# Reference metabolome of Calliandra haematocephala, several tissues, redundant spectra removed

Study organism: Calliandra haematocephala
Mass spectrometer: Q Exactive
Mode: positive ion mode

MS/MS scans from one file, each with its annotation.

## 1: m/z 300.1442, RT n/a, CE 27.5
strong (>30%): 121.0651 [C8H9O+ loss of C6H13NO5] 300.1441 [C14H22NO6+ (precursor)]
medium (5-30%): 91.0548 [C7H7+] 93.0704 [C7H9+] 103.0547 [C8H7+ loss of C6H15NO6] 120.0659 [C4H10NO3+ loss of C10H12O3] 180.0868 [C6H14NO5+ loss of C8H8O] 240.1228 [C12H18NO4+ loss of C2H4O2]
weak (<5%): 53.0395 60.0453 102.0554
ID: Formula C14H21NO6 ([M+H]+), rings plus double bonds: 5. No structure assigned.

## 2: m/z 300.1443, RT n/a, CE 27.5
strong (>30%): 121.0651 [C8H9O+ loss of C6H13NO5] 138.0551 [C7H8NO2+ loss of C7H14O4]
medium (5-30%): 82.0658 [C5H8N+] 93.0705 [C7H9+] 103.0547 [C8H7+ loss of C6H15NO6] 180.0870 [C6H14NO5+ loss of C8H8O] 282.1338 [C14H20NO5+ loss of H2O] 300.1446 [C14H22NO6+ (precursor)]
weak (<5%): 70.0660 84.0816 85.0291 [C4H5O2+] 91.0549 [C7H7+] 120.0660 138.0910 [C8H12NO+ loss of C6H10O5]
ID: Level 4: C14H21NO6 | [M+H]+.

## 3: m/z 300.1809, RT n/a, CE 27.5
strong (>30%): 81.0706 [C6H9+] 90.0556 [C3H8NO2+] 105.0704 [C8H9+ loss of C7H17NO5] 147.1170 [C11H15+ loss of C4H11NO5] 236.1649 [C14H22NO2+ loss of CH2O2 + H2O] 254.1755 [C14H24NO3+ loss of CH2O2]
medium (5-30%): 67.0551 [C5H7+] 79.0551 [C6H7+] 91.0548 [C7H7+] 93.0705 [C7H9+] 95.0862 [C7H11+] 119.0857 [C9H11+ loss of C6H15NO5] 121.1014 [C9H13+ loss of C6H13NO5] 123.1173 [C9H15+ loss of C6H11NO5] 153.0185 [C7H5O4+ loss of C8H21NO] 154.0216 165.1277 [C11H17O+ loss of C4H9NO4] 282.1702 [C15H24NO4+ loss of H2O]
ID: The ion is C15H26NO5+. (p = 1.00)

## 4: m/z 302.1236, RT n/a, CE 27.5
strong (>30%): 72.0815 [C4H10N+] 85.0291 [C4H5O2+] 97.0290 [C5H5O2+] 140.0708 [C7H10NO2+ loss of C6H10O5] 182.0814 [C9H12NO3+ loss of C4H8O4] 206.0816 [C11H12NO3+ loss of C2H8O4]
medium (5-30%): 69.0342 [C4H5O+] 70.0660 [C4H8N+] 86.0973 [C5H12N+] 95.0496 [C6H7O+] 108.0812 [C7H10N+ loss of C6H10O7] 109.0288 [C6H5O2+ loss of C7H15NO5] 127.0392 [C6H7O3+ loss of C7H13NO4] 136.0759 [C8H10NO+ loss of C5H10O6] 152.0708 [C8H10NO2+ loss of C5H10O5] 164.0708 [C9H10NO2+ loss of C4H10O5] 171.1129 178.0863 [C10H12NO2+ loss of C3H8O5]
ID: C13H20NO7+; most likely C13H19NO7 as [M+H]+. No structure assigned. (p = 0.96).
Ranked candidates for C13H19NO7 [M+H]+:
  CCC1=C(C)C(=O)N(C2OC(CO)C(O)C(O)C2O)C1=O, p=35%
  other, p=65%

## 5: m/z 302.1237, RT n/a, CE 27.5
strong (>30%): 85.0291 [C4H5O2+] 97.0290 [C5H5O2+] 140.0707 [C7H10NO2+ loss of C6H10O5] 182.0814 [C9H12NO3+ loss of C4H8O4] 206.0820 [C11H12NO3+ loss of C2H8O4]
medium (5-30%): 69.0342 [C4H5O+] 72.0815 [C4H10N+] 81.0341 [C5H5O+] 81.0707 [C6H9+] 108.0813 [C7H10N+ loss of C6H10O7] 122.0604 [C7H8NO+ loss of C6H12O6] 126.0552 [C6H8NO2+ loss of C7H12O5] 127.0395 [C6H7O3+ loss of C7H13NO4] 136.0761 [C8H10NO+ loss of C5H10O6] 152.0705 [C8H10NO2+ loss of C5H10O5] 154.0866 [C8H12NO2+ loss of C5H8O5] 164.0706 [C9H10NO2+ loss of C4H10O5] 178.0862 [C10H12NO2+ loss of C3H8O5]
ID: C13H20NO7+; most likely C13H19NO7 as [M+H]+. No structure assigned. (p = 0.97).
Ranked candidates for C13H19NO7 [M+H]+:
  CCC1=C(C)C(=O)N(C2OC(CO)C(O)C(O)C2O)C1=O, p=35%
  other, p=65%

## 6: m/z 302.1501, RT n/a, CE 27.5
strong (>30%): 70.0660 132.0810 [C9H10N+ loss of C7H10N2O3] 159.0919 [C10H11N2+ loss of C6H9NO3] 285.1234 [C16H17N2O3+ loss of NH3]
medium (5-30%): 114.0554 116.0710 125.0712 130.0653 142.0653 144.0809 [C10H10N+ loss of C6H10N2O3] 170.0602 [C11H8NO+ loss of C5H12N2O2] 302.1496 [C16H20N3O3+ (precursor)]
weak (<5%): 117.0578 137.0230 160.0762 171.0765 172.0754 257.1287 [C15H17N2O2+ loss of CH3NO]
ID: Formula C16H19N3O3, ion [M+H]+. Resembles trp-pro (O=C(C(N)Cc1c[nH]c2ccccc12)N1CCCC1C(=O)O) but not peak for peak; possibly an isomer.

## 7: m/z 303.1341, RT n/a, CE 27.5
strong (>30%): 162.0551 [C9H8NO2+ loss of C7H11NO2]
medium (5-30%): 110.0605 [C6H8NO+ loss of C10H11NO3] 120.0447 [C7H6NO+ loss of C9H13NO3] 140.0706 [C7H10NO2+ loss of C9H9NO2] 141.0786 142.0865 [C7H12NO2+ loss of C9H7NO2] 167.0341 [C8H7O4+ loss of C8H12N2] 261.1237 [C14H17N2O3+ loss of C2H2O] 303.1334 [C16H19N2O4+ (precursor)]
weak (<5%): 94.0660 106.0657 122.0601 [C7H8NO+ loss of C9H11NO3] 124.0758 [C7H10NO+ loss of C9H9NO3] 134.0601 [C8H8NO+ loss of C8H11NO3] 153.0182 154.1226 258.1123 286.1078
ID: Best formula C16H18N2O4 as [M+H]+; not identified further.

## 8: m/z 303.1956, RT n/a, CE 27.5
strong (>30%): 81.0705 [C6H9+] 91.0549 [C7H7+] 93.0705 [C7H9+] 95.0861 [C7H11+] 105.0704 [C8H9+ loss of C11H18O3] 107.0859 [C8H11+ loss of C11H16O3] 119.0858 [C9H11+ loss of C10H16O3] 121.1015 [C9H13+ loss of C10H14O3] 131.0857 [C10H11+ loss of C9H16O3] 133.1014 [C10H13+ loss of C9H14O3] 145.1013 [C11H13+ loss of C8H14O3] 147.1170 [C11H15+ loss of C8H12O3] 153.0183 205.1589 [C14H21O+ loss of C5H6O2] 229.0498 243.1383 [C16H19O2+ loss of C3H8O] 285.1853 [C19H25O2+ loss of H2O] 303.1957 [C19H27O3+ (precursor)]
ID: The ion is C19H27O3+. (p = 1.00)

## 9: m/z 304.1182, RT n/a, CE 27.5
strong (>30%): 167.0341 [C8H7O4+ loss of C8H11NO]
medium (5-30%): 121.0651 [C8H9O+ loss of C8H9NO4] 157.0498 [C7H9O4+ loss of C9H9NO]
weak (<5%): 153.0183 287.0916
ID: Best ion formula, uncertain: C16H18NO5+. (p = 0.87)

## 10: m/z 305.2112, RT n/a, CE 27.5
strong (>30%): 67.0551 [C5H7+] 79.0550 [C6H7+] 95.0497 [C6H7O+] 109.0652 [C7H9O+ loss of C12H20O2] 135.0806 [C9H11O+ loss of C10H18O2]
medium (5-30%): 55.0188 [C3H3O+] 55.0551 [C4H7+] 81.0706 [C6H9+] 91.0549 [C7H7+] 93.0705 [C7H9+] 95.0861 [C7H11+] 105.0704 [C8H9+] 107.0497 [C7H7O+ loss of C12H22O2] 107.0860 [C8H11+ loss of C11H18O3] 117.0702 [C9H9+ loss of C10H20O3] 131.0858 [C10H11+ loss of C9H18O3] 273.1850 [C18H25O2+ loss of CH4O] 305.2115 [C19H29O3+ (precursor)]
ID: The ion is C19H29O3+. (p = 1.00)

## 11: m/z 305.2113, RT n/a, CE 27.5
strong (>30%): 67.0551 [C5H7+] 81.0706 [C6H9+] 95.0498 [C6H7O+]
medium (5-30%): 55.0552 [C4H7+] 79.0550 [C6H7+] 83.0499 [C5H7O+] 91.0549 [C7H7+] 93.0705 [C7H9+] 95.0862 [C7H11+] 105.0704 [C8H9+] 107.0497 [C7H7O+ loss of C12H22O2] 107.0860 [C8H11+ loss of C11H18O3] 109.0653 [C7H9O+ loss of C12H20O2] 131.0858 [C10H11+ loss of C9H18O3] 135.0807 [C9H11O+ loss of C10H18O2] 145.1013 [C11H13+ loss of C8H16O3] 273.1850 [C18H25O2+ loss of CH4O] 305.2113 [C19H29O3+ (precursor)]
ID: The ion is C19H29O3+. (p = 0.99).
Ranked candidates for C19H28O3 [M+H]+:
  CCC#CCC1C(=O)C=CC1CCCCCCCC(=O)OC, p=10%
  methyl 12-hexa-1,3-dienoxydodeca-6,9,11-trienoate, CCC=CC=COC=CC=CCC=CCCCCC(=O)OC, p=4%
  other, p=86%

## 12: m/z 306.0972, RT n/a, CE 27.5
strong (>30%): 85.0291 [C4H5O2+] 121.0651 [C8H9O+ loss of C7H7NO5]
medium (5-30%): 67.0187 [C4H3O+] 91.0549 [C7H7+] 93.0705 [C7H9+] 95.0133 [C5H3O2+] 97.0290 [C5H5O2+] 113.0236 [C5H5O3+ loss of C10H11NO3] 125.0237 [C6H5O3+ loss of C9H11NO3] 141.0183 [C6H5O4+ loss of C9H11NO2] 153.0184 [C7H5O4+ loss of C8H11NO2] 169.0134 [C7H5O5+ loss of C8H11NO] 187.0757 [C12H11O2+ loss of C3H5NO4] 215.0705 [C13H11O3+ loss of C2H5NO3] 271.0602 [C15H11O5+ loss of H2O + NH3] 289.0709 [C15H13O6+ loss of NH3]
weak (<5%): 137.0598 [C8H9O2+ loss of C7H7NO4] 243.0653 [C14H11O4+ loss of CH5NO2]
ID: The ion is C15H16NO6+. (p = 0.98)

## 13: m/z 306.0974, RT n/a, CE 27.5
strong (>30%): 137.0599 [C8H9O2+ loss of C7H7NO4] 153.0184 [C7H5O4+ loss of C8H11NO2]
medium (5-30%): 91.0549 [C7H7+] 119.0495 [C8H7O+ loss of C7H9NO5] 139.0391 [C7H7O3+ loss of C8H9NO3] 143.0341 [C6H7O4+ loss of C9H9NO2]
weak (<5%): 79.0185 121.0652 125.0236 289.0714 [C15H13O6+ loss of NH3] 306.0979 [C15H16NO6+ (precursor)]
ID: The ion is C15H16NO6+. Likely class: Phenols. (p = 0.99)

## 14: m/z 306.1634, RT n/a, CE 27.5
strong (>30%): 57.0708 [C4H9+ from *C(C)(C)C] 106.0656 [C7H8N+] 116.0532 [C5H10NS+ loss of C11H14N2O] 201.1058 [C9H17N2OS+ loss of C7H7N]
medium (5-30%): 59.9911 [CH2NS+] 86.0607 [C4H8NO+] 95.0496 145.0431 [C5H9N2OS+ loss of C11H15N] 208.0537 [C9H10N3OS+ loss of C7H14]
weak (<5%): 67.0552 102.0378 [C4H8NS+] 137.0597 250.1010 [C12H16N3OS+ from *N=C1SCN(c2ccccc2)C(=O)N1C(C)C] 306.1635 [C16H24N3OS+ (precursor)]
ID: Level 2: buprofezin | C16H23N3OS | [M+H]+ | CC(C)N1C(=O)N(c2ccccc2)CSC1=NC(C)(C)C

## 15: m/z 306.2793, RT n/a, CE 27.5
strong (>30%): 306.2792 [C20H36NO+ (precursor)]
medium (5-30%): 55.0551 [C4H7+] 67.0551 [C5H7+] 69.0707 [C5H9+] 79.0550 [C6H7+] 81.0706 [C6H9+] 91.0548 [C7H7+] 93.0705 [C7H9+] 95.0861 [C7H11+] 98.0606 [C5H8NO+] 105.0704 [C8H9+] 107.0860 [C8H11+ loss of C12H25NO] 137.0599 275.2007
weak (<5%): 83.0863 [C6H11+] 97.1018 [C7H13+] 109.1018 [C8H13+ loss of C12H23NO] 119.0858 [C9H11+ loss of C11H25NO]
ID: The ion is C20H36NO+. (p = 0.99).
Ranked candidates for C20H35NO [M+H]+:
  2-[(8Z,11Z)-heptadeca-8,11-dienyl]-4,5-dihydro-1,3-oxazole, CCCCCC=CCC=CCCCCCCCC1=NCCO1, p=49%
  other, p=51%

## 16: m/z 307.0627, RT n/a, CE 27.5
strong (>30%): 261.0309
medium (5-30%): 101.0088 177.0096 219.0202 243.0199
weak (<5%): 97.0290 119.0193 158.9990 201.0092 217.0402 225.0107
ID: Unknown.

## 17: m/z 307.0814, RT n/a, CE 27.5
strong (>30%): 139.0391 [C7H7O3+ loss of C8H8O4]
medium (5-30%): 163.0392 [C9H7O3+ loss of C6H8O4] 181.0496 [C9H9O4+ from *C1Oc2cc(O)cc(O)c2CC1O]
weak (<5%): 135.0440 [C8H7O2+ loss of C7H8O5] 151.0392 [C8H7O3+ loss of C7H8O4] 169.0491 [C8H9O4+ loss of C7H6O3] 177.0548 [C10H9O3+ loss of C5H6O4] 195.0654 [C10H11O4+ loss of C5H4O3]
ID: C15H14O7, seen as [M+H]+. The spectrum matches Epigallocatechin, Oc1cc(O)c2c(c1)OC(c1cc(O)c(O)c(O)c1)C(O)C2 (MSI level 2). Belongs to Flavonoids.

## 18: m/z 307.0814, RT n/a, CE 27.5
strong (>30%): 139.0391 [C7H7O3+ loss of C8H8O4]
medium (5-30%): 163.0391 [C9H7O3+ loss of C6H8O4]
weak (<5%): 130.0656 135.0442 [C8H7O2+ loss of C7H8O5] 151.0391 [C8H7O3+ loss of C7H8O4] 159.0441 [C10H7O2+ loss of C5H8O5] 177.0547 [C10H9O3+ loss of C5H6O4] 181.0496 [C9H9O4+ from *C1Oc2cc(O)cc(O)c2CC1O] 195.0656 [C10H11O4+ loss of C5H4O3]
ID: Neutral formula C15H14O7 ([M+H]+); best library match Epigallocatechin, SMILES Oc1cc(O)c2c(c1)OC(c1cc(O)c(O)c(O)c1)C(O)C2. Compound class: Phenylpropanoids and polyketides / Flavonoids.

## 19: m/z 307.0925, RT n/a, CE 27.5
strong (>30%): 130.0654 [C9H8N+ loss of C5H7NO6] 157.0762 [C10H9N2+ loss of C4H6O6] 158.0602 [C10H8NO+ loss of C4H7NO5] 175.0868 [C10H11N2O+ loss of C4H4O5] 261.0873 [C13H13N2O4+ loss of CH2O2]
medium (5-30%): 85.0291 [C4H5O2+] 95.0133 [C5H3O2+] 97.0290 [C5H5O2+] 113.0237 [C5H5O3+ loss of C9H10N2O3] 121.0651 [C8H9O+ loss of C6H6N2O5] 125.0235 [C6H5O3+ loss of C8H10N2O3] 132.0446 [C8H6NO+ loss of C6H9NO5] 139.0390 [C7H7O3+ loss of C7H8N2O3] 141.0181 [C6H5O4+ loss of C8H10N2O2] 146.0601 [C9H8NO+ loss of C5H7NO5] 201.0670 [C11H9N2O2+ loss of C3H6O4] 243.0776 [C13H11N2O3+ loss of CH2O2 + H2O] 289.0821 [C14H13N2O5+ loss of H2O]
ID: C14H15N2O6+; most likely C14H14N2O6 as [M+H]+. No structure assigned. (p = 0.96)

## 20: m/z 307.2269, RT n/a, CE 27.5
strong (>30%): 55.0188 [C3H3O+] 55.0552 [C4H7+] 67.0551 [C5H7+] 69.0707 [C5H9+] 79.0550 [C6H7+] 81.0343 [C5H5O+] 81.0706 [C6H9+] 91.0549 [C7H7+] 93.0706 [C7H9+] 95.0861 [C7H11+] 97.0654 [C6H9O+] 105.0704 [C8H9+] 107.0496 [C7H7O+] 107.0859 [C8H11+] 119.0859 [C9H11+ loss of C10H20O3] 133.1014 [C10H13+ loss of C9H18O3] 275.2007 [C18H27O2+ loss of CH4O] 307.2280 [C19H31O3+ (precursor)]
ID: The ion is C19H31O3+. (p = 1.00).
Ranked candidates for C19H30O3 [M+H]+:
  CCC=CCC1C(=O)C=CC1CCCCCCCC(=O)OC, p=10%
  other, p=90%

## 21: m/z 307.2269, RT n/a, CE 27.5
strong (>30%): 55.0551 [C4H7+] 67.0551 [C5H7+] 79.0550 [C6H7+] 81.0342 [C5H5O+] 81.0706 [C6H9+] 83.0862 [C6H11+] 91.0549 [C7H7+] 93.0705 [C7H9+] 95.0861 [C7H11+] 105.0704 [C8H9+] 107.0497 [C7H7O+] 107.0859 [C8H11+] 119.0860 [C9H11+ loss of C10H20O3] 121.1015 [C9H13+ loss of C10H18O3] 145.1013 [C11H13+ loss of C8H18O3] 163.1120 [C11H15O+ loss of C8H16O2] 275.2008 [C18H27O2+ loss of CH4O] 307.2273 [C19H31O3+ (precursor)]
ID: The ion is C19H31O3+. (p = 1.00)

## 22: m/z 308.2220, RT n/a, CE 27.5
strong (>30%): 79.0550 [C6H7+] 86.0971 [C5H12N+] 93.0705 [C7H9+] 132.1020 [C6H14NO2+ loss of C12H16O] 308.2219 [C18H30NO3+ (precursor)]
medium (5-30%): 67.0550 [C5H7+] 69.0707 [C5H9+] 70.0660 [C4H8N+] 81.0706 [C6H9+] 91.0547 [C7H7+] 95.0861 [C7H11+] 107.0859 [C8H11+] 121.0652 [C8H9O+ loss of C10H21NO2] 133.1014 [C10H13+ loss of C8H17NO3] 135.1169 [C10H15+ loss of C8H15NO3] 149.1326 [C11H17+ loss of C7H13NO3] 177.1274 [C12H17O+ loss of C6H13NO2] 262.2163 [C17H28NO+ loss of CH2O2]
ID: The ion is C18H30NO3+. (p = 1.00).
Ranked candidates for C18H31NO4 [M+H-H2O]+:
  N-[[3-Hydroxy-2-(2-pentenyl)cyclopentyl]acetyl]isoleucine, CCC=CCC1C(O)CCC1CC(=O)NC(C(=O)O)C(C)CC, p=20%
  other, p=80%

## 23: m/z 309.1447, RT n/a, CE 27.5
strong (>30%): 110.0605 [C6H8NO+ loss of C9H13NO4] 136.0759 [C8H10NO+ loss of C7H11NO4] 154.0864 [C8H12NO2+ loss of C7H9NO3] 309.1447 [C15H21N2O5+ (precursor)]
medium (5-30%): 67.0551 [C5H7+] 82.0658 [C5H8N+] 95.0499 [C6H7O+] 96.0449 [C5H6NO+] 138.0551 [C7H8NO2+ loss of C8H13NO3] 147.0918 [C9H11N2+ loss of C6H10O5] 152.0707 [C8H10NO2+ loss of C7H11NO3] 156.0655 [C7H10NO3+ loss of C8H11NO2] 208.0286 246.1128 [C14H16NO3+ loss of CH5NO2] 265.0716 274.1082 [C15H16NO4+ loss of H2O + NH3] 291.1341 [C15H19N2O4+ loss of H2O] 292.1180 [C15H18NO5+ loss of NH3]
ID: The ion is C15H21N2O5+. (p = 0.98)

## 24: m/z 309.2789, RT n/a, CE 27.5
strong (>30%): 55.0551 [C4H7+] 67.0551 [C5H7+] 69.0707 [C5H9+] 81.0706 [C6H9+] 93.0706 [C7H9+] 95.0861 [C7H11+] 109.1016 [C8H13+] 147.0443
medium (5-30%): 79.0551 [C6H7+] 83.0862 [C6H11+] 91.0549 [C7H7+] 105.0704 [C8H9+] 107.0861 [C8H11+] 119.0497 121.1015 [C9H13+ loss of C11H24O2] 123.1171 [C9H15+ loss of C11H22O2] 149.1328 [C11H17+ loss of C9H20O2] 309.2796 [C20H37O2+ (precursor)]
ID: The ion is C20H37O2+. Likely class: Fatty Acyls. (p = 1.00)

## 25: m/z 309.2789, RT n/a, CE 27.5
strong (>30%): 55.0551 [C4H7+] 67.0551 [C5H7+] 69.0707 [C5H9+] 81.0706 [C6H9+] 93.0705 [C7H9+] 95.0861 [C7H11+] 109.1016 [C8H13+] 123.1171 [C9H15+ loss of C11H22O2] 147.0441
medium (5-30%): 79.0550 [C6H7+] 83.0862 [C6H11+] 91.0549 [C7H7+] 97.1017 [C7H13+] 105.0704 [C8H9+] 107.0860 [C8H11+] 121.1015 [C9H13+ loss of C11H24O2] 135.1170 [C10H15+ loss of C10H22O2] 309.2785 [C20H37O2+ (precursor)]
ID: The ion is C20H37O2+. Likely class: Fatty Acyls. (p = 1.00)

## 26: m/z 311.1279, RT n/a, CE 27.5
strong (>30%): 137.0598 [C8H9O2+ loss of C11H10O2] 191.0856 [C15H11+ loss of C4H8O4] 219.0806 [C16H11O+ loss of C3H8O3] 251.1068 [C17H15O2+ loss of C2H4O2] 279.1017 [C18H15O3+ loss of CH4O] 311.1280 [C19H19O4+ (precursor)]
medium (5-30%): 122.0366 [C7H6O2+•] 159.0806 [C11H11O+ loss of C8H8O3] 161.0598 [C10H9O2+ loss of C9H10O2] 187.0755 [C12H11O2+ loss of C7H8O2] 190.0779 [C15H10+•] 218.0729 [C16H10O+•] 235.0754 [C16H11O2+ loss of C3H8O2] 236.0834 [C16H12O2+•] 247.0756 [C17H11O2+ loss of C2H8O2] 264.0782 281.0809 [C17H13O4+ loss of C2H6] 296.1039 [C18H16O4+•]
ID: The ion is C19H19O4+. (p = 1.00)

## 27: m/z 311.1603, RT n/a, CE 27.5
strong (>30%): 110.0604 [C6H8NO+]
medium (5-30%): 140.0707 [C7H10NO2+ loss of C8H13NO3] 293.1496 [C15H21N2O4+ loss of H2O] 311.1601 [C15H23N2O5+ (precursor)]
weak (<5%): 72.0816 82.0658 91.0547 105.0339 112.0760 140.0478 142.0865 154.0864 172.0969 275.1391
ID: The ion is C15H23N2O5+. (p = 0.98)

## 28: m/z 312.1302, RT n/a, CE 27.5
strong (>30%): 150.0775 [C6H8N5+ loss of C6H10O5]
medium (5-30%): 133.0510 [C6H5N4+ loss of C6H13NO5] 312.1304 [C12H18N5O5+ (precursor)]
ID: C12H18N5O5+; most likely C12H17N5O5 as [M+H]+. No structure assigned. (p = 0.97)

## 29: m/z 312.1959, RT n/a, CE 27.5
strong (>30%): 91.0548 [C7H7+] 137.0598 [C8H9O2+ loss of C12H17N] 176.1435 [C12H18N+ loss of C8H8O2] 312.1958 [C20H26NO2+ (precursor)]
medium (5-30%): 118.0656 [C8H8N+ loss of C12H18O2] 119.0495 [C8H7O+ loss of C12H19NO]
weak (<5%): 65.0393 81.0705 109.0653 132.0811 146.0962
ID: The ion is C20H26NO2+. (p = 0.99)
